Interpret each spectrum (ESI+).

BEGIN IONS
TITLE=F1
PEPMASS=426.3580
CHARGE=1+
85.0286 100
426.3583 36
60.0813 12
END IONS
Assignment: The ion is C25H48NO4+. Class: Fatty Acyls. Confidence 1.00. Retention time: 6.7 min.
Peak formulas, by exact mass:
- 60.0813 C3H10N+
- 85.0286 C4H5O2+
- 426.3583 C25H48NO4+ precursor

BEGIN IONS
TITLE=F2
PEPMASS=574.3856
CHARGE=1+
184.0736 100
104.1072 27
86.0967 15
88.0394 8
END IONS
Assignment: lysophosphatidylcholine; LPC 22:3; C30H56NO7P; [M+H]+. Retention time: 6.7 min.
Peak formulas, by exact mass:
- 86.0967 C5H12N+
- 88.0394 C3H6NO2+
- 104.1072 C5H14NO+
- 184.0736 C5H15NO4P+

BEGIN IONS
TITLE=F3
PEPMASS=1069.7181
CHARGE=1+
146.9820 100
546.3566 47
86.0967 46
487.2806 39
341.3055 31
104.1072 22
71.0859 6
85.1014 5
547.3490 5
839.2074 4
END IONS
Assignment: The ion is C52H108N2NaO14P2+. Class: Glycerophospholipids. Confidence 0.94. Retention time: 6.8 min.
Peak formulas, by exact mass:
- 71.0859 C5H11+
- 85.1014 C6H13+
- 86.0967 C5H12N+
- 104.1072 C5H14NO+
- 146.9820 C2H5NaO4P+

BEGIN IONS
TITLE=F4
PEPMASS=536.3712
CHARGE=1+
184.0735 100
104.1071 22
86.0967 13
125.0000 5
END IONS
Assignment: LPC 19:1, C27H54NO7P, [M+H]+; lysophosphatidylcholine by its class-specific fragments. Retention time: 6.6 min.
Peak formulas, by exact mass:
- 86.0967 C5H12N+
- 104.1071 C5H14NO+
- 125.0000 C2H6O4P+
- 184.0735 C5H15NO4P+

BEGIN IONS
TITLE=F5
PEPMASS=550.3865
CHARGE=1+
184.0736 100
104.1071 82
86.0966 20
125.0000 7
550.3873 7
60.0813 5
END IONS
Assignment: [M+H]+ of LPC 20:1, C28H56NO7P (rule-based lipid annotation). Double-bond position and branching are not determined. Retention time: 7.0 min.
Peak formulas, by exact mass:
- 60.0813 C3H10N+
- 86.0966 C5H12N+
- 104.1071 C5H14NO+
- 125.0000 C2H6O4P+
- 184.0736 C5H15NO4P+
- 550.3873 C28H57NO7P+ precursor

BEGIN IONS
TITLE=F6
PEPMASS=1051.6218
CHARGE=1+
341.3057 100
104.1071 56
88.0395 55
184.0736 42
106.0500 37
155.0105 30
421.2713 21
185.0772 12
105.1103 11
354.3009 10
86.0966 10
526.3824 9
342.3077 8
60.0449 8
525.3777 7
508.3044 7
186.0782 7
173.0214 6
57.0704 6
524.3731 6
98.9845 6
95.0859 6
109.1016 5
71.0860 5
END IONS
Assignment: The ion is C48H97N2O18P2+. Class: Glycerophospholipids. Confidence 0.96. Retention time: 6.9 min.
Peak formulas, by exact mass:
- 57.0704 C4H9+
- 60.0449 C2H6NO+
- 71.0860 C5H11+
- 86.0966 C5H12N+
- 88.0395 C3H6NO2+
- 95.0859 C7H11+
- 98.9845 H4O4P+
- 104.1071 C5H14NO+
- 106.0500 C3H8NO3+
- 109.1016 C8H13+
- 155.0105 C3H8O5P+
- 173.0214 C3H10O6P+
- 184.0736 C5H15NO4P+
- 341.3057 C21H41O3+
- 354.3009 C21H40NO3+
- 508.3044 C24H47NO8P+

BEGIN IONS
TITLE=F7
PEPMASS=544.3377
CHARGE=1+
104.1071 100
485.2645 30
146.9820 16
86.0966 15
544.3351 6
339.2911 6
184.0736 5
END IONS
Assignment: C26H52NO7P, seen as [M+Na]+: LPC 18:1. Class: lysophosphatidylcholine. Retention time: 6.6 min.
Peak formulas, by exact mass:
- 86.0966 C5H12N+
- 104.1071 C5H14NO+
- 146.9820 C2H5NaO4P+
- 339.2911 C21H39O3+
- 485.2645 C23H43NaO7P+ (C3H9N lost)
- 544.3351 C26H52NNaO7P+ precursor

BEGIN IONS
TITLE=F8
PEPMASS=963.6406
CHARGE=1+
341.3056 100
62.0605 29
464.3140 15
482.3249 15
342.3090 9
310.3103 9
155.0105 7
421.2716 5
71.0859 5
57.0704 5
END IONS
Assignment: The ion is C46H97N2O14P2+. Class: Glycerophospholipids. Confidence 0.96. Retention time: 6.8 min.
Peak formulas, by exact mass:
- 57.0704 C4H9+
- 62.0605 C2H8NO+
- 71.0859 C5H11+
- 155.0105 C3H8O5P+
- 310.3103 C20H40NO+
- 341.3056 C21H41O3+
- 464.3140 C23H47NO6P+
- 482.3249 C23H49NO7P+

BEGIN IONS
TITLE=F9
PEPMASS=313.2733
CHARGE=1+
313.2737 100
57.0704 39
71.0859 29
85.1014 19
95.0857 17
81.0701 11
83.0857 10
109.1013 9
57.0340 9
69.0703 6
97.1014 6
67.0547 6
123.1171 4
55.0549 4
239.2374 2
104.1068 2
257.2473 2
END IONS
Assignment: The ion is C19H37O3+. Class: Glycerolipids. May be an in-source fragment. Confidence 1.00. Retention time: 6.6 min.
Peak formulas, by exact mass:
- 55.0549 C4H7+
- 57.0340 C3H5O+
- 57.0704 C4H9+
- 67.0547 C5H7+
- 69.0703 C5H9+
- 71.0859 C5H11+
- 81.0701 C6H9+
- 83.0857 C6H11+
- 85.1014 C6H13+
- 95.0857 C7H11+
- 97.1014 C7H13+
- 109.1013 C8H13+
- 123.1171 C9H15+
- 239.2374 C16H31O+ (C3H6O2 lost)
- 257.2473 C16H33O2+ (C3H4O lost)
- 313.2737 C19H37O3+ precursor

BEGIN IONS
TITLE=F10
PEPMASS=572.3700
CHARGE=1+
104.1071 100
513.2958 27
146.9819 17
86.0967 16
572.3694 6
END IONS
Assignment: Likely formula C28H56NO7P ([M+Na]+, ion C28H56NNaO7P+). Class: Glycerophospholipids. Confidence 0.99. Retention time: 7.0 min.
Peak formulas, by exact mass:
- 86.0967 C5H12N+
- 104.1071 C5H14NO+
- 146.9819 C2H5NaO4P+
- 513.2958 C25H47NaO7P+ (C3H9N lost)
- 572.3694 C28H56NNaO7P+ precursor

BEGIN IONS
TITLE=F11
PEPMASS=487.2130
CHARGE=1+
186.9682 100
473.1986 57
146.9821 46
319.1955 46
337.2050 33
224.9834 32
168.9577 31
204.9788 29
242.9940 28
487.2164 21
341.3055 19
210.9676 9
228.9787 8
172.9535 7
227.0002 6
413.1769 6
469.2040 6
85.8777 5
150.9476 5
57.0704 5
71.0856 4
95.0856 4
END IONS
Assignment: Not annotated. Retention time: 6.8 min.

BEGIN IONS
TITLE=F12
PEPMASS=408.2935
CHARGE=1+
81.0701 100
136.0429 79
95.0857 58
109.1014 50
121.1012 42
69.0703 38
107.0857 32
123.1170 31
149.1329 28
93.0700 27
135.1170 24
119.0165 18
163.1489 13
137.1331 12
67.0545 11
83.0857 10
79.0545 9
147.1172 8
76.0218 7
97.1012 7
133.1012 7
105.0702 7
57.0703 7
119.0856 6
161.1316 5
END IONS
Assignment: Likely formula C24H41NO2S ([M+H]+, ion C24H42NO2S+). Class: Prenol lipids. Confidence 0.98. Retention time: 6.6 min.
Peak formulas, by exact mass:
- 57.0703 C4H9+
- 67.0545 C5H7+
- 69.0703 C5H9+
- 76.0218 C2H6NS+
- 79.0545 C6H7+
- 81.0701 C6H9+
- 83.0857 C6H11+
- 93.0700 C7H9+
- 95.0857 C7H11+
- 97.1012 C7H13+
- 105.0702 C8H9+
- 107.0857 C8H11+
- 109.1014 C8H13+
- 119.0165 C4H7O2S+
- 119.0856 C9H11+
- 121.1012 C9H13+
- 123.1170 C9H15+
- 133.1012 C10H13+
- 135.1170 C10H15+
- 136.0429 C4H10NO2S+
- 137.1331 C10H17+
- 147.1172 C11H15+
- 149.1329 C11H17+
- 163.1489 C12H19+
Structure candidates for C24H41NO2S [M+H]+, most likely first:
- COC(=O)C(N)CSCC=C(C)CCC=C(C)CCC=C(C)CCC=C(C)C: 0.37
- COC(=O)C(CS)NCC=C(C)CCC=C(C)CCC=C(C)CCC=C(C)C: 0.04
- COC(=O)C(N)CSC(C=C(C)CCC=C(C)C)CC=C(C)CCC=C(C)C: 0.03
- not listed: 0.56

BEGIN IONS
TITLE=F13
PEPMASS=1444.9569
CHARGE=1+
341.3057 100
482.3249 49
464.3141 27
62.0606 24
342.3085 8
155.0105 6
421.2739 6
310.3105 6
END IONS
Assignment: Unknown. Retention time: 6.8 min.

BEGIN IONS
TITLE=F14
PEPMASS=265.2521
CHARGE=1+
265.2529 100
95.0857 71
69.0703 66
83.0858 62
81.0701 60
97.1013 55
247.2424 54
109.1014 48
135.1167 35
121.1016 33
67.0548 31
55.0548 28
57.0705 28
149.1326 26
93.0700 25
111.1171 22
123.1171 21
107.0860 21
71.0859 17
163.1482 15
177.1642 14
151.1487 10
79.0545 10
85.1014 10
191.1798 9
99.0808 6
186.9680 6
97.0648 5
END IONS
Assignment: [M+H-H2O]+ of FA 18:1, C18H34O2; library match, given at the level the spectrum supports. Belongs to fatty acid. Retention time: 6.9 min.
Peak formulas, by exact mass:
- 55.0548 C4H7+
- 57.0705 C4H9+
- 67.0548 C5H7+
- 69.0703 C5H9+
- 71.0859 C5H11+
- 79.0545 C6H7+
- 81.0701 C6H9+
- 83.0858 C6H11+
- 85.1014 C6H13+
- 93.0700 C7H9+
- 95.0857 C7H11+
- 97.0648 C6H9O+
- 97.1013 C7H13+
- 99.0808 C6H11O+
- 107.0860 C8H11+
- 109.1014 C8H13+
- 111.1171 C8H15+
- 121.1016 C9H13+
- 123.1171 C9H15+
- 135.1167 C10H15+
- 149.1326 C11H17+
- 151.1487 C11H19+
- 163.1482 C12H19+
- 177.1642 C13H21+ (C5H12O lost)
- 191.1798 C14H23+ (C4H10O lost)
- 247.2424 C18H31+ (H2O lost)
- 265.2529 C18H33O+ precursor

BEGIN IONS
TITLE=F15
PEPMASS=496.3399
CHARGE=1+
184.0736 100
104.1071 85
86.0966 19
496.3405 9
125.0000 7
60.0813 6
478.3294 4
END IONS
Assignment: Lipid: LPC 16:0 (C24H50NO7P, [M+H]+). Retention time: 6.6 min.
Peak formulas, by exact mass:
- 60.0813 C3H10N+
- 86.0966 C5H12N+
- 104.1071 C5H14NO+
- 125.0000 C2H6O4P+
- 184.0736 C5H15NO4P+
- 478.3294 C24H49NO6P+ (H2O lost)
- 496.3405 C24H51NO7P+ precursor

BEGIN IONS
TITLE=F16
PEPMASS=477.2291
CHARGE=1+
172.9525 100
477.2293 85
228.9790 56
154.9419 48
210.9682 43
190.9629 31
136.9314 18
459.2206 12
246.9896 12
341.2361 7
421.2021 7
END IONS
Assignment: Unknown. Retention time: 6.7 min.

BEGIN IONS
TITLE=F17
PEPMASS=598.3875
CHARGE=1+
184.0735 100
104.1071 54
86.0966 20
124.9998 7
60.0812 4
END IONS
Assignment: LPC 24:5, C32H56NO7P, [M+H]+; lysophosphatidylcholine by its class-specific fragments. Retention time: 6.7 min.
Peak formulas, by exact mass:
- 60.0812 C3H10N+
- 86.0966 C5H12N+
- 104.1071 C5H14NO+
- 124.9998 C2H6O4P+
- 184.0735 C5H15NO4P+

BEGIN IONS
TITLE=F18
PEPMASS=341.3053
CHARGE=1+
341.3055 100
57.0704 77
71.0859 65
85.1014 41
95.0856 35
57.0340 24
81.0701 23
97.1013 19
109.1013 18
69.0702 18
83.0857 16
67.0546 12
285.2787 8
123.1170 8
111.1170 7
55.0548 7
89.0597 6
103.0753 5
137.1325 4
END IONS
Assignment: The ion is C21H41O3+. Class: Glycerolipids. Confidence 1.00. Retention time: 6.7 min.
Peak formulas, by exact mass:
- 55.0548 C4H7+
- 57.0340 C3H5O+
- 57.0704 C4H9+
- 67.0546 C5H7+
- 69.0702 C5H9+
- 71.0859 C5H11+
- 81.0701 C6H9+
- 83.0857 C6H11+
- 85.1014 C6H13+
- 95.0856 C7H11+
- 97.1013 C7H13+
- 103.0753 C5H11O2+
- 109.1013 C8H13+
- 111.1170 C8H15+
- 123.1170 C9H15+
- 137.1325 C10H17+
- 285.2787 C18H37O2+ (C3H4O lost)
- 341.3055 C21H41O3+ precursor

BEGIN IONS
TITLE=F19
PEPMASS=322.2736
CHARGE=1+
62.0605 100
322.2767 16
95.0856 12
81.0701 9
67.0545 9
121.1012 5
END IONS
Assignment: NAE 18:3, C20H35NO2, [M+H]+ (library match). Class: N-acylethanolamine. Retention time: 6.5 min.
Peak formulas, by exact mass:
- 62.0605 C2H8NO+
- 67.0545 C5H7+
- 81.0701 C6H9+
- 95.0856 C7H11+
- 121.1012 C9H13+
- 322.2767 C20H36NO2+ precursor

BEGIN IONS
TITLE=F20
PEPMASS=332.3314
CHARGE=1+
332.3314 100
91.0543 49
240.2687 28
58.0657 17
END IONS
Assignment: The ion is C23H42N+. Class: Benzene and substituted derivatives. Confidence 1.00. Retention time: 6.7 min.
Peak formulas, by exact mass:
- 58.0657 C3H8N+
- 91.0543 C7H7+
- 240.2687 C16H34N+ (C7H8 lost)
- 332.3314 C23H42N+ precursor

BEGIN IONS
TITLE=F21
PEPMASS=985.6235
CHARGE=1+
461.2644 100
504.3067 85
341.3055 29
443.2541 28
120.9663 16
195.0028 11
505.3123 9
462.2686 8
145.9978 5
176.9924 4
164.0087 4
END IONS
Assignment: The ion is C46H96N2NaO14P2+. Class: Glycerophospholipids. Confidence 0.97. Retention time: 6.8 min.
Peak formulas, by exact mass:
- 145.9978 C2H6NNaO3P+
- 164.0087 C2H8NNaO4P+
- 176.9924 C3H7NaO5P+
- 195.0028 C3H9NaO6P+
- 504.3067 C23H48NNaO7P+

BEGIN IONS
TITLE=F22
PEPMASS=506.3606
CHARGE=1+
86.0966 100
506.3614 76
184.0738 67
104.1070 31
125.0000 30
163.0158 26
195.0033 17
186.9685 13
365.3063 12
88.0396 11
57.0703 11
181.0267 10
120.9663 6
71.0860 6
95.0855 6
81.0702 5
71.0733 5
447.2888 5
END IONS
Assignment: The ion is C26H53NO6P+. Class: Glycerophospholipids. May be an in-source fragment. Confidence 1.00. Retention time: 6.7 min.
Peak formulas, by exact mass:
- 57.0703 C4H9+
- 71.0860 C5H11+
- 81.0702 C6H9+
- 86.0966 C5H12N+
- 88.0396 C3H6NO2+
- 95.0855 C7H11+
- 104.1070 C5H14NO+
- 125.0000 C2H6O4P+
- 163.0158 C5H8O4P+
- 181.0267 C5H10O5P+
- 184.0738 C5H15NO4P+
- 365.3063 C23H41O3+
- 447.2888 C23H44O6P+ (C3H9N lost)
- 506.3614 C26H53NO6P+ precursor

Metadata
Sample origin: Mus musculus
MS platform: Q Exactive
Material: ileum
Extract: methanol-water (1:1)
Method: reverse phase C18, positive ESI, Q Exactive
Project: ABX 3D Mouse Plates 1-16
